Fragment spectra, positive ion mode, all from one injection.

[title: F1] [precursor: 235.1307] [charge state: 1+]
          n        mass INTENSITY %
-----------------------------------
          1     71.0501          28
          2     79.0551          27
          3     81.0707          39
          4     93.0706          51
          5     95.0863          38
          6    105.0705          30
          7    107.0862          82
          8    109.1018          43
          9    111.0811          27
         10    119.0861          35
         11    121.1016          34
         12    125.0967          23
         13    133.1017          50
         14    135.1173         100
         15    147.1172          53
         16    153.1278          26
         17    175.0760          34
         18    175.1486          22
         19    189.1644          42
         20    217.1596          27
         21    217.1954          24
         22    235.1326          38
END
The ion is C12H20NaO3+. This ion alone may not settle the call. RT = 14.4 min.
Peak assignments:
- 235.1326 = C12H20NaO3+ precursor
- 153.1278 = C10H17O+ (C2H3NaO2 lost)
- 147.1172 = C11H15+ (CH5NaO3 lost)
- 135.1173 = C10H15+
- 133.1017 = C10H13+
- 125.0967 = C8H13O+
- 121.1016 = C9H13+
- 119.0861 = C9H11+
- 111.0811 = C7H11O+
- 109.1018 = C8H13+
- 107.0862 = C8H11+
- 105.0705 = C8H9+
- 95.0863 = C7H11+
- 93.0706 = C7H9+
- 81.0707 = C6H9+
- 79.0551 = C6H7+
- 71.0501 = C4H7O+

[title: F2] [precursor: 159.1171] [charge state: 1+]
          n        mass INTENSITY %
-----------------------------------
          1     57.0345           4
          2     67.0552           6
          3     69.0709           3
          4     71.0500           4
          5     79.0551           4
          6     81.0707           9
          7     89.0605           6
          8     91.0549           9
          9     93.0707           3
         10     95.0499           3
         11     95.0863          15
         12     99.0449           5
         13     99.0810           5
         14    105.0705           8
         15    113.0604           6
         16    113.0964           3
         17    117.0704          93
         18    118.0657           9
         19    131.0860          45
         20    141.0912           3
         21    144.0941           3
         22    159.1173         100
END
The ion is C12H15+. RT = 14.4 min.
Peak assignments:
- 159.1173 = C12H15+ precursor
- 131.0860 = C10H11+ (C2H4 lost)
- 117.0704 = C9H9+ (C3H6 lost)
- 105.0705 = C8H9+ (C4H6 lost)
- 95.0863 = C7H11+ (C5H4 lost)
- 91.0549 = C7H7+ (C5H8 lost)
- 81.0707 = C6H9+ (C6H6 lost)
- 79.0551 = C6H7+ (C6H8 lost)
- 67.0552 = C5H7+ (C7H8 lost)

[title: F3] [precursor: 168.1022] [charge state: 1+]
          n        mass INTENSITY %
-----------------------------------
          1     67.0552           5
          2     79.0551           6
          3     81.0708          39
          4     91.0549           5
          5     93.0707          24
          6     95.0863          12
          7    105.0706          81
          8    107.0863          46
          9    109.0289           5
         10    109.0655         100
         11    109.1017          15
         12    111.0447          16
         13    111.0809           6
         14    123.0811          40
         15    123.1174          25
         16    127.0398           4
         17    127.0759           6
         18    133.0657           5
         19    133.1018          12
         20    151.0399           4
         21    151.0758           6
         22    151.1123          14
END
The ion is C9H14NO2+. RT = 14.4 min.
Structure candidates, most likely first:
- Azaspirodecanedione, O=C1CC2(CCCC2)CC(=O)N1 as [M+H]+, p=8%
- Hydrocinnamic acid, O=C(O)CCc1ccccc1 as [M+NH4]+, p=6%
- 2,5-Dihydrophenylalanine, NC(CC1=CCC=CC1)C(=O)O as [M+H]+, p=3%
- none of these, p=83%
Peak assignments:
- 151.0758 = C9H11O2+ (NH3 lost)
- 133.0657 = C9H9O+ (H2O + NH3 lost)
- 127.0759 = C7H11O2+ (C2H3N lost)
- 123.0811 = C8H11O+ (CH3NO lost)
- 111.0809 = C7H11O+ (C2H3NO lost)
- 111.0447 = C6H7O2+ (C3H7N lost)
- 109.1017 = C8H13+ (CHNO2 lost)
- 109.0655 = C7H9O+ (C2H5NO lost)
- 109.0289 = C6H5O2+ (C3H9N lost)
- 107.0863 = C8H11+ (CH3NO2 lost)
- 105.0706 = C8H9+ (CH5NO2 lost)
- 95.0863 = C7H11+ (C2H3NO2 lost)
- 93.0707 = C7H9+ (C2H5NO2 lost)
- 91.0549 = C7H7+ (C2H7NO2 lost)
- 81.0708 = C6H9+ (C3H5NO2 lost)
- 79.0551 = C6H7+ (C3H7NO2 lost)
- 67.0552 = C5H7+

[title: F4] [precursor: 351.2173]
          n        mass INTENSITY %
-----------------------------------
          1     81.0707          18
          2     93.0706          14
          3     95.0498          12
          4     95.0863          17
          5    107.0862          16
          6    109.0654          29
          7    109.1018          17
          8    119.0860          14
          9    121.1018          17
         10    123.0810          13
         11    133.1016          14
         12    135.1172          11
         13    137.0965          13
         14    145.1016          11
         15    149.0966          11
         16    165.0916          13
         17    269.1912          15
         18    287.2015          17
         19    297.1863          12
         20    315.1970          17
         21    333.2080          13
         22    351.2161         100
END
Unknown. RT = 14.4 min

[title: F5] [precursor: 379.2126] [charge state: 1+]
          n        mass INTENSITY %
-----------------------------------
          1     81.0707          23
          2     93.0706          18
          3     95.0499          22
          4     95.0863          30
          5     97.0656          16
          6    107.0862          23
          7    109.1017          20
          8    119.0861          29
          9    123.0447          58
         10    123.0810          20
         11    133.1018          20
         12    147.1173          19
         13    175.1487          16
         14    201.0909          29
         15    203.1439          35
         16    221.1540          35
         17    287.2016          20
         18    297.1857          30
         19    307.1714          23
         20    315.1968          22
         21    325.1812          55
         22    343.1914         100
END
Ion C21H31O6+, likely [M+H]+ of C21H30O6; structure open. RT = 14.5 min.
Peak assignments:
- 343.1914 = C21H27O4+ (2 H2O lost)
- 325.1812 = C21H25O3+ (3 H2O lost)
- 315.1968 = C20H27O3+ (CH2O2 + H2O lost)
- 307.1714 = C21H23O2+ (H8O4 lost)
- 297.1857 = C20H25O2+ (CH6O4 lost)
- 287.2016 = C19H27O2+ (C2H4O4 lost)
- 221.1540 = C14H21O2+
- 203.1439 = C14H19O+
- 175.1487 = C13H19+
- 147.1173 = C11H15+
- 133.1018 = C10H13+
- 123.0810 = C8H11O+
- 123.0447 = C7H7O2+
- 119.0861 = C9H11+
- 109.1017 = C8H13+
- 107.0862 = C8H11+
- 97.0656 = C6H9O+
- 95.0863 = C7H11+
- 95.0499 = C6H7O+
- 93.0706 = C7H9+
- 81.0707 = C6H9+

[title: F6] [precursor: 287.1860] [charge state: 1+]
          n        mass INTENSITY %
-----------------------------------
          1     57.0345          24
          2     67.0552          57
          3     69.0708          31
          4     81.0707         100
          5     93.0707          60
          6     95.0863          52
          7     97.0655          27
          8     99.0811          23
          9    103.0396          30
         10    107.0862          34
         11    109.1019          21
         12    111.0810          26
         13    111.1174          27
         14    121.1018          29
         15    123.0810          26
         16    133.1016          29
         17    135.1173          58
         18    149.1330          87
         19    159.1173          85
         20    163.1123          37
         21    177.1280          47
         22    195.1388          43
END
The ion is C15H27O5+. RT = 14.5 min.
Peak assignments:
- 195.1388 = C12H19O2+ (C3H8O3 lost)
- 177.1280 = C12H17O+
- 159.1173 = C12H15+
- 149.1330 = C11H17+
- 135.1173 = C10H15+
- 133.1016 = C10H13+
- 123.0810 = C8H11O+
- 121.1018 = C9H13+
- 111.1174 = C8H15+
- 111.0810 = C7H11O+
- 109.1019 = C8H13+
- 107.0862 = C8H11+
- 103.0396 = C4H7O3+
- 99.0811 = C6H11O+
- 97.0655 = C6H9O+
- 95.0863 = C7H11+
- 93.0707 = C7H9+
- 81.0707 = C6H9+
- 69.0708 = C5H9+
- 67.0552 = C5H7+
- 57.0345 = C3H5O+

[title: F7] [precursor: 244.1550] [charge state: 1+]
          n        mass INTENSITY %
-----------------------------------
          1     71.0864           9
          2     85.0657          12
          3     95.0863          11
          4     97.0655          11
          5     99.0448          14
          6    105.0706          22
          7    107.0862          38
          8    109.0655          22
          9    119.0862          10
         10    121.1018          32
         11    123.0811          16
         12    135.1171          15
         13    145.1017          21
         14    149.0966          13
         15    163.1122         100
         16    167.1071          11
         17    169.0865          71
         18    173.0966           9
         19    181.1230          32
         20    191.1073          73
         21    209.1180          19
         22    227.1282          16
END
The ion is C12H22NO4+. RT = 14.5 min.
Peak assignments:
- 227.1282 = C12H19O4+ (NH3 lost)
- 209.1180 = C12H17O3+ (H2O + NH3 lost)
- 191.1073 = C12H15O2+ (2 H2O + NH3 lost)
- 181.1230 = C11H17O2+ (CH5NO2 lost)
- 173.0966 = C12H13O+ (H9NO3 lost)
- 169.0865 = C9H13O3+ (C3H9NO lost)
- 167.1071 = C10H15O2+ (C2H7NO2 lost)
- 163.1122 = C11H15O+ (CH7NO3 lost)
- 149.0966 = C10H13O+ (C2H9NO3 lost)
- 145.1017 = C11H13+ (CH9NO4 lost)
- 135.1171 = C10H15+
- 123.0811 = C8H11O+
- 121.1018 = C9H13+
- 119.0862 = C9H11+
- 109.0655 = C7H9O+
- 107.0862 = C8H11+
- 105.0706 = C8H9+
- 99.0448 = C5H7O2+
- 97.0655 = C6H9O+
- 95.0863 = C7H11+
- 85.0657 = C5H9O+
- 71.0864 = C5H11+

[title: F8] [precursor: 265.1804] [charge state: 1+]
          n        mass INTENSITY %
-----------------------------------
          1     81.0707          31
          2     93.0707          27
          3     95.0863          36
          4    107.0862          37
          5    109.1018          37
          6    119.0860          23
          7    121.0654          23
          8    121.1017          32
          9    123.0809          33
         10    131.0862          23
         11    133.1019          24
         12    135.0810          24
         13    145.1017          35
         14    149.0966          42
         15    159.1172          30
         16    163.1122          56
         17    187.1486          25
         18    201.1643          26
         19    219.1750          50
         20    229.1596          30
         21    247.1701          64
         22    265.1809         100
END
The ion is C16H25O3+. RT = 14.5 min.
Peak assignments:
- 265.1809 = C16H25O3+ precursor
- 247.1701 = C16H23O2+ (H2O lost)
- 229.1596 = C16H21O+ (2 H2O lost)
- 219.1750 = C15H23O+ (CH2O2 lost)
- 201.1643 = C15H21+ (CH2O2 + H2O lost)
- 187.1486 = C14H19+ (C2H6O3 lost)
- 163.1122 = C11H15O+
- 159.1172 = C12H15+
- 149.0966 = C10H13O+
- 145.1017 = C11H13+
- 135.0810 = C9H11O+
- 133.1019 = C10H13+
- 131.0862 = C10H11+
- 123.0809 = C8H11O+
- 121.1017 = C9H13+
- 121.0654 = C8H9O+
- 119.0860 = C9H11+
- 109.1018 = C8H13+
- 107.0862 = C8H11+
- 95.0863 = C7H11+
- 93.0707 = C7H9+
- 81.0707 = C6H9+

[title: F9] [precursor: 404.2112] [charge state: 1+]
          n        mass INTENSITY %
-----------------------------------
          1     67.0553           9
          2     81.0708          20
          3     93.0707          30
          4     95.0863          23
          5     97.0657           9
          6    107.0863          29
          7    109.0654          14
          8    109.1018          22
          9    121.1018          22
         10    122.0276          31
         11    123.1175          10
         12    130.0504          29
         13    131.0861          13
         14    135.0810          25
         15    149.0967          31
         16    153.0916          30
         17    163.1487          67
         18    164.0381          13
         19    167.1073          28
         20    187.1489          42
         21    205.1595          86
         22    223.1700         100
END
Ion C19H34NO6S+, likely [M+H]+ of C19H33NO6S; structure open. Likely class: Carboxylic acids and derivatives. RT = 14.5 min.
Peak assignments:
- 223.1700 = C14H23O2+
- 205.1595 = C14H21O+
- 187.1489 = C14H19+
- 167.1073 = C10H15O2+
- 164.0381 = C5H10NO3S+
- 163.1487 = C12H19+
- 153.0916 = C9H13O2+
- 149.0967 = C10H13O+
- 135.0810 = C9H11O+
- 131.0861 = C10H11+
- 130.0504 = C5H8NO3+
- 123.1175 = C9H15+
- 122.0276 = C3H8NO2S+
- 121.1018 = C9H13+
- 109.1018 = C8H13+
- 109.0654 = C7H9O+
- 107.0863 = C8H11+
- 97.0657 = C6H9O+
- 95.0863 = C7H11+
- 93.0707 = C7H9+
- 81.0708 = C6H9+
- 67.0553 = C5H7+

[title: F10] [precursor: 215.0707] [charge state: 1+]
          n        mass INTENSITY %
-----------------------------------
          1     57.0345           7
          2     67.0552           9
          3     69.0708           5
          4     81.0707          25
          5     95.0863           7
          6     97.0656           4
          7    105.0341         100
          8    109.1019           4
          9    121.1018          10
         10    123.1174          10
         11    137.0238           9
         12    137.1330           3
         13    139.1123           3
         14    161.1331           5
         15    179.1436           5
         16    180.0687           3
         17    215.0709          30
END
Ion C13H11O3+, likely [M+H]+ of C13H10O3; structure open. RT = 14.5 min.
Peak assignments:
- 215.0709 = C13H11O3+ precursor
- 137.0238 = C7H5O3+ (C6H6 lost)
- 105.0341 = C7H5O+
- 67.0552 = C5H7+
- 57.0345 = C3H5O+

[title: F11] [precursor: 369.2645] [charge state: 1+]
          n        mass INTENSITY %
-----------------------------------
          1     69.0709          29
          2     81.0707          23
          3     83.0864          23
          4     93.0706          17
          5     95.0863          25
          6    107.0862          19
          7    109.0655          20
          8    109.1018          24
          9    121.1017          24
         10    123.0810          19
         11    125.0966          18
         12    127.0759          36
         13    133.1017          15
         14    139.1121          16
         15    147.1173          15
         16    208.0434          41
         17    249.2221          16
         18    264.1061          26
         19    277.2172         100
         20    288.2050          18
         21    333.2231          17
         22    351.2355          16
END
The ion is C21H37O5+. RT = 14.5 min.
Peak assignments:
- 277.2172 = C18H29O2+ (C3H8O3 lost)
- 249.2221 = C17H29O+
- 147.1173 = C11H15+
- 139.1121 = C9H15O+
- 133.1017 = C10H13+
- 127.0759 = C7H11O2+
- 125.0966 = C8H13O+
- 123.0810 = C8H11O+
- 121.1017 = C9H13+
- 109.1018 = C8H13+
- 109.0655 = C7H9O+
- 107.0862 = C8H11+
- 95.0863 = C7H11+
- 93.0706 = C7H9+
- 83.0864 = C6H11+
- 81.0707 = C6H9+
- 69.0709 = C5H9+

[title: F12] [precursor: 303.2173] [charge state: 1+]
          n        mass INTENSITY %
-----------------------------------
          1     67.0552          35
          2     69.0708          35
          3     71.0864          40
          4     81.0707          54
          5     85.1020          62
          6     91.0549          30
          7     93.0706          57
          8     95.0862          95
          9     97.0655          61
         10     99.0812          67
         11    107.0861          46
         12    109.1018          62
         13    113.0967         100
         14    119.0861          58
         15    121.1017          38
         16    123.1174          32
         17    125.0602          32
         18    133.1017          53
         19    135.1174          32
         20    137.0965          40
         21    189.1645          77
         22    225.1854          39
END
Ion C16H31O5+, likely [M+H]+ of C16H30O5; structure open. RT = 14.5 min.
Peak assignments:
- 225.1854 = C14H25O2+ (C2H6O3 lost)
- 189.1645 = C14H21+
- 137.0965 = C9H13O+
- 135.1174 = C10H15+
- 133.1017 = C10H13+
- 125.0602 = C7H9O2+
- 123.1174 = C9H15+
- 121.1017 = C9H13+
- 119.0861 = C9H11+
- 113.0967 = C7H13O+
- 109.1018 = C8H13+
- 107.0861 = C8H11+
- 99.0812 = C6H11O+
- 97.0655 = C6H9O+
- 95.0862 = C7H11+
- 93.0706 = C7H9+
- 91.0549 = C7H7+
- 85.1020 = C6H13+
- 81.0707 = C6H9+
- 71.0864 = C5H11+
- 69.0708 = C5H9+
- 67.0552 = C5H7+

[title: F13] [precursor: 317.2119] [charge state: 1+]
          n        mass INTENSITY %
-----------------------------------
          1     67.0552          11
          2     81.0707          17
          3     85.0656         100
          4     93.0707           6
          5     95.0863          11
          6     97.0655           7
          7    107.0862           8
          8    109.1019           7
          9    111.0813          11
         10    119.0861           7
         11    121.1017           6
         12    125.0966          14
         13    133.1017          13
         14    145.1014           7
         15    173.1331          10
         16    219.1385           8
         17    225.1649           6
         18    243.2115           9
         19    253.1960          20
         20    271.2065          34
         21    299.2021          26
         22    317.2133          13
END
The ion is C20H29O3+. RT = 14.6 min.
Peak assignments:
- 317.2133 = C20H29O3+ precursor
- 299.2021 = C20H27O2+ (H2O lost)
- 271.2065 = C19H27O+ (CH2O2 lost)
- 253.1960 = C19H25+ (CH2O2 + H2O lost)
- 243.2115 = C18H27+ (C2H2O3 lost)
- 225.1649 = C17H21+ (C3H8O3 lost)
- 219.1385 = C14H19O2+ (C6H10O lost)
- 173.1331 = C13H17+
- 145.1014 = C11H13+
- 133.1017 = C10H13+
- 125.0966 = C8H13O+
- 121.1017 = C9H13+
- 119.0861 = C9H11+
- 111.0813 = C7H11O+
- 109.1019 = C8H13+
- 107.0862 = C8H11+
- 97.0655 = C6H9O+
- 95.0863 = C7H11+
- 93.0707 = C7H9+
- 85.0656 = C5H9O+
- 81.0707 = C6H9+
- 67.0552 = C5H7+

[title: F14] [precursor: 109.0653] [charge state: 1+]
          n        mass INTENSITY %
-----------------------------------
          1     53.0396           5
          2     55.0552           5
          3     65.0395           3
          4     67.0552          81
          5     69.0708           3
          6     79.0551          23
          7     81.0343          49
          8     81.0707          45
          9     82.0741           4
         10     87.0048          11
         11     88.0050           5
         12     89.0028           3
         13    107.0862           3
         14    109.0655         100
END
The ion is C7H9O+. RT = 14.6 min.
Peak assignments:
- 109.0655 = C7H9O+ precursor
- 81.0707 = C6H9+ (CO lost)
- 81.0343 = C5H5O+ (C2H4 lost)
- 79.0551 = C6H7+ (CH2O lost)
- 67.0552 = C5H7+ (C2H2O lost)
- 55.0552 = C4H7+ (C3H2O lost)
- 53.0396 = C4H5+ (C3H4O lost)

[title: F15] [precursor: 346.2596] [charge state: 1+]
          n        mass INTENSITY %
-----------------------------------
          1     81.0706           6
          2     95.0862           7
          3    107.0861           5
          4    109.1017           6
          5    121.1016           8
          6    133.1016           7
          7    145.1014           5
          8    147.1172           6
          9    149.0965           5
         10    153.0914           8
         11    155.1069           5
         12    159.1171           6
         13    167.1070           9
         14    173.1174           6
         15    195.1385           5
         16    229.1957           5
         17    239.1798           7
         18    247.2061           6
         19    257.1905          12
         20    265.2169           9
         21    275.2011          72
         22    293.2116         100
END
Ion C18H36NO5+, likely [M+NH4]+ of C18H32O5; structure open. RT = 14.6 min.
Peak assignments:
- 293.2116 = C18H29O3+ (2 H2O + NH3 lost)
- 275.2011 = C18H27O2+ (H9NO3 lost)
- 265.2169 = C17H29O2+ (CH7NO3 lost)
- 257.1905 = C18H25O+ (H11NO4 lost)
- 247.2061 = C17H27O+ (CH9NO4 lost)
- 229.1957 = C17H25+
- 173.1174 = C9H17O3+
- 167.1070 = C10H15O2+
- 159.1171 = C12H15+
- 155.1069 = C9H15O2+
- 153.0914 = C9H13O2+
- 149.0965 = C10H13O+
- 147.1172 = C11H15+
- 145.1014 = C11H13+
- 133.1016 = C10H13+
- 121.1016 = C9H13+
- 109.1017 = C8H13+
- 107.0861 = C8H11+
- 95.0862 = C7H11+
- 81.0706 = C6H9+

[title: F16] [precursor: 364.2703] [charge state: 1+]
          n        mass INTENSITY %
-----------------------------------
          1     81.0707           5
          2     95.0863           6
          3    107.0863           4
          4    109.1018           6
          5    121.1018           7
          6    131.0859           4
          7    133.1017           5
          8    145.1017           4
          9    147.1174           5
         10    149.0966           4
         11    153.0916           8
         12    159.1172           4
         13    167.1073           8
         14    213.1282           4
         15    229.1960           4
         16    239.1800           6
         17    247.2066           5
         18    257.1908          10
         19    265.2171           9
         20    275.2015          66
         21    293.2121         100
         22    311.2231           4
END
Ion C18H38NO6+, likely [M+NH4]+ of C18H34O6; structure open. Likely class: Fatty Acyls. RT = 14.6 min.
Structure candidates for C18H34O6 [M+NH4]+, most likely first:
- Phloionic acid, O=C(O)CCCCCCCC(O)C(O)CCCCCCCC(=O)O, p=46%
- none of these, p=54%
Peak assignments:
- 311.2231 = C18H31O4+ (2 H2O + NH3 lost)
- 293.2121 = C18H29O3+ (H9NO3 lost)
- 275.2015 = C18H27O2+ (H11NO4 lost)
- 265.2171 = C17H29O2+ (CH9NO4 lost)
- 247.2066 = C17H27O+
- 167.1073 = C10H15O2+
- 159.1172 = C12H15+
- 153.0916 = C9H13O2+
- 149.0966 = C10H13O+
- 147.1174 = C11H15+
- 145.1017 = C11H13+
- 133.1017 = C10H13+
- 121.1018 = C9H13+
- 109.1018 = C8H13+
- 107.0863 = C8H11+
- 95.0863 = C7H11+
- 81.0707 = C6H9+

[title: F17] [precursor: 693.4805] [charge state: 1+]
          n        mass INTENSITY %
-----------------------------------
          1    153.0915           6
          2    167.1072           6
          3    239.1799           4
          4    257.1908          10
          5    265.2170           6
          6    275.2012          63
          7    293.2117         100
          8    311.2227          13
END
The ion is C36H69O12+. Likely class: Fatty Acyls. RT = 14.6 min.
Structure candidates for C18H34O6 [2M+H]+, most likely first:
- Phloionic acid, O=C(O)CCCCCCCC(O)C(O)CCCCCCCC(=O)O, p=20%
- none of these, p=80%
Peak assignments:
- 311.2227 = C18H31O4+
- 293.2117 = C18H29O3+
- 275.2012 = C18H27O2+
- 265.2170 = C17H29O2+
- 257.1908 = C18H25O+
- 167.1072 = C10H15O2+
- 153.0915 = C9H13O2+

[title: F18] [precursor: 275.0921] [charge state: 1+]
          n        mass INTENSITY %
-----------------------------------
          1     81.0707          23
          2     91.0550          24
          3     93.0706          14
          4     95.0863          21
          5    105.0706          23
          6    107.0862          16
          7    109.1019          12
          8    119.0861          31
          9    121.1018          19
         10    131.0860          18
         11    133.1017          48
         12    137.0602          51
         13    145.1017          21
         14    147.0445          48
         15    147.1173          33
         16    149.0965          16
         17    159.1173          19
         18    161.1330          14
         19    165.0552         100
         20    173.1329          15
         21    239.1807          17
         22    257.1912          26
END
Ion C15H15O5+, likely [M+H]+ of C15H14O5; structure open. RT = 14.6 min.
Peak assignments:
- 165.0552 = C9H9O3+
- 159.1173 = C12H15+
- 147.0445 = C9H7O2+
- 145.1017 = C11H13+
- 137.0602 = C8H9O2+
- 131.0860 = C10H11+
- 119.0861 = C9H11+
- 107.0862 = C8H11+
- 105.0706 = C8H9+
- 95.0863 = C7H11+
- 93.0706 = C7H9+
- 91.0550 = C7H7+
- 81.0707 = C6H9+

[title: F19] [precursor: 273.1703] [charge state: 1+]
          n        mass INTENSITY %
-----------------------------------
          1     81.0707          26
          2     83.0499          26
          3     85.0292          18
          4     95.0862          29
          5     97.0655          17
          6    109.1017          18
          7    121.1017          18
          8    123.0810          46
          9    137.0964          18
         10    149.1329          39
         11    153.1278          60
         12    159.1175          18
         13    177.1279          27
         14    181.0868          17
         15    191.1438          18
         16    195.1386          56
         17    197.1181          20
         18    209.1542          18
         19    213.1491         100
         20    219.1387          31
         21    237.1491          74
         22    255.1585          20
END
Ion C14H25O5+, likely [M+H]+ of C14H24O5; structure open. RT = 14.6 min.
Peak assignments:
- 237.1491 = C14H21O3+ (2 H2O lost)
- 219.1387 = C14H19O2+ (3 H2O lost)
- 213.1491 = C12H21O3+ (C2H4O2 lost)
- 209.1542 = C13H21O2+ (CH2O2 + H2O lost)
- 197.1181 = C11H17O3+ (C3H8O2 lost)
- 195.1386 = C12H19O2+ (C2H6O3 lost)
- 191.1438 = C13H19O+ (CH6O4 lost)
- 177.1279 = C12H17O+ (C2H8O4 lost)
- 159.1175 = C12H15+
- 153.1278 = C10H17O+
- 149.1329 = C11H17+
- 137.0964 = C9H13O+
- 123.0810 = C8H11O+
- 121.1017 = C9H13+
- 109.1017 = C8H13+
- 97.0655 = C6H9O+
- 95.0862 = C7H11+
- 85.0292 = C4H5O2+
- 83.0499 = C5H7O+
- 81.0707 = C6H9+

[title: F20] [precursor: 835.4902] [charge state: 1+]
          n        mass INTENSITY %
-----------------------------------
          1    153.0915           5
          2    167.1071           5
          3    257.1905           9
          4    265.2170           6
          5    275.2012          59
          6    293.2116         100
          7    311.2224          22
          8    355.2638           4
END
Not annotated. RT = 14.6 min

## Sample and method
Species: Mus musculus
MS platform: Q-Exactive
Study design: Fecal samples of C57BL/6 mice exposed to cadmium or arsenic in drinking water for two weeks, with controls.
Sample metadata: method: nanoLC Q-Exactive positive DDA; medium: drinking water; strain: C57BL/6; material: feces; time: 2 weeks exposure
Project: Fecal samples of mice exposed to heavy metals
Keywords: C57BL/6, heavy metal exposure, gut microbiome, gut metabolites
